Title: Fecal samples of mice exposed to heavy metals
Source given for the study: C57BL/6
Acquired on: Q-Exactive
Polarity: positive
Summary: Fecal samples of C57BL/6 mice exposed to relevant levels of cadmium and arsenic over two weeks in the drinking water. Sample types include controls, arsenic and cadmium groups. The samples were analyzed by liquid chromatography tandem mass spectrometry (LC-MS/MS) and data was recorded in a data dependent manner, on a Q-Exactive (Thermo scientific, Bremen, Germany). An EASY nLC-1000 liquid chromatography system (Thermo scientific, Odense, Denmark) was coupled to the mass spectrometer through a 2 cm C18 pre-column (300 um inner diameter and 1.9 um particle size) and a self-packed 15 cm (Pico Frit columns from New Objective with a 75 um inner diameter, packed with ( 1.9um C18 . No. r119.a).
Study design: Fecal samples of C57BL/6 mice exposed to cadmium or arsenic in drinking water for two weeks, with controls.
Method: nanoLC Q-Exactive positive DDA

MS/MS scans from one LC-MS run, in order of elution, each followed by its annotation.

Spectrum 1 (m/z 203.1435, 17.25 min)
81.071 [11.0] "C6H9+", 95.086 [11.3] "C7H11+", 97.065 [8.7] "C6H9O+", 107.050 [6.0] "C7H7O+ (C7H12 lost)", 109.065 [9.2] "C7H9O+ (C7H10 lost)", 111.117 [10.0] "C8H15+ (C6H4O lost)", 115.076 [6.0], 117.980 [11.0], 121.102 [11.0] "C9H13+ (C5H6O lost)", 125.096 [6.8] "C8H13O+ (C6H6 lost)", 139.112 [10.4] "C9H15O+ (C5H4 lost)", 161.097 [9.9] "C11H13O+ (C3H6 lost)", 167.107 [7.5], 170.109 [30.4] "C13H14+•", 170.908 [6.4], 175.083 [5.9], 185.133 [69.6] "C14H17+ (H2O lost)", 203.144 [100.0] "precursor"
Annotation: The ion is C14H19O+. (p = 0.94).
Chance of each structure for C14H18O [M+H]+: CC1(C)C2C=CC3C24CCC2OCC1C234 0.05; C=C1C2C3C4OC3(C)C1C4C21CCCC1 0.04; 7,9,9-trimethyltetracyclo[4.3.2.01,5.05,7]undec-10-en-8-one, CC1(C)C(=O)C2(C)C3C=CC14CCCC324 0.03; other 0.88

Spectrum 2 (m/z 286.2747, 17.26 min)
67.055 [8.1] "C5H7+", 69.071 [11.9] "C5H9+", 71.086 [3.2], 81.034 [4.3] "C5H5O+", 81.071 [27.3] "C6H9+", 83.086 [7.7] "C6H11+", 95.086 [28.5] "C7H11+", 97.102 [10.7] "C7H13+", 107.086 [3.5], 109.102 [16.6] "C8H13+", 111.117 [11.5] "C8H15+", 121.102 [3.6], 123.117 [12.4] "C9H15+", 135.117 [8.6] "C10H15+", 137.133 [7.9] "C10H17+", 233.227 [11.5] "C17H29+ (2 H2O + NH3 lost)", 251.205 [5.3], 251.237 [100.0] "C17H31O+ (H2O + NH3 lost)"
Annotation: Likely formula C17H32O2 ([M+NH4]+, ion C17H36NO2+). (p = 0.98).
Chance of each structure for C17H32O2 [M+NH4]+: pentadec-14-enyl acetate, C=CCCCCCCCCCCCCCOC(C)=O 0.06; 16-oxoheptadecanal, CC(=O)CCCCCCCCCCCCCCC=O 0.04; other 0.90

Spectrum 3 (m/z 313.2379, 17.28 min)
67.055 [37.7] "C5H7+", 69.071 [27.8] "C5H9+", 71.086 [25.0] "C5H11+", 79.055 [32.0] "C6H7+", 81.071 [52.2] "C6H9+", 83.086 [23.5] "C6H11+", 93.070 [40.0] "C7H9+", 95.086 [64.7] "C7H11+", 97.066 [22.8] "C6H9O+", 97.102 [21.4] "C7H13+", 107.086 [36.3] "C8H11+", 109.102 [39.7] "C8H13+", 113.060 [25.7] "C6H9O2+", 119.086 [24.6] "C9H11+", 121.102 [100.0] "C9H13+", 123.118 [23.9] "C9H15+", 135.117 [64.6] "C10H15+", 277.218 [97.8] "C18H29O2+ (2 H2O lost)"
Annotation: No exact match. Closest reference: FA 18:3;O ([M+H]+ 295.2268), shifted by +18.0106 (+H2O). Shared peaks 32, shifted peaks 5. Ion formula C18H33O4+. Most simply water added: a hydrated form, or a less dehydrated ion of the same compound, position undetermined. The formula is firmer than the structure.

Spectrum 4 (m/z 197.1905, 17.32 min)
57.071 [38.9] "C4H9+", 67.055 [25.4] "C5H7+", 71.050 [45.3] "C4H7O+", 81.071 [58.9] "C6H9+", 83.086 [12.4] "C6H11+", 91.058 [29.4], 95.086 [89.0] "C7H11+", 97.102 [14.0] "C7H13+", 109.102 [51.7] "C8H13+ (C5H12O lost)", 121.101 [24.1], 123.081 [34.3], 123.117 [13.2] "C9H15+ (C4H10O lost)", 137.060 [28.0], 137.097 [54.0], 139.076 [34.6], 174.138 [38.4], 179.107 [24.6], 197.190 [100.0] "precursor"
Annotation: Likely formula C13H24O ([M+H]+, ion C13H25O+). (p = 0.91)

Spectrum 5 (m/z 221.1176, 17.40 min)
57.071 [27.9] "C4H9+", 95.086 [12.0] "C7H11+", 109.102 [8.0] "C8H13+", 111.081 [14.1] "C7H11O+", 121.102 [6.6] "C9H13+", 133.102 [12.0] "C10H13+ (C3H4O3 lost)", 137.060 [17.8] "C8H9O2+ (C5H8O lost)", 137.097 [7.1] "C9H13O+ (C4H4O2 lost)", 153.091 [6.4] "C9H13O2+ (C4H4O lost)", 161.097 [20.2] "C11H13O+ (C2H4O2 lost)", 161.133 [6.8], 165.055 [43.6] "C9H9O3+ (C4H8 lost)", 165.091 [7.6] "C10H13O2+ (C3H4O lost)", 175.149 [16.4], 179.107 [11.6] "C11H15O2+ (C2H2O lost)", 193.123 [22.4] "C12H17O2+ (CO lost)", 193.159 [25.1], 221.118 [100.0] "precursor"
Annotation: The ion is C13H17O3+. (p = 1.00)
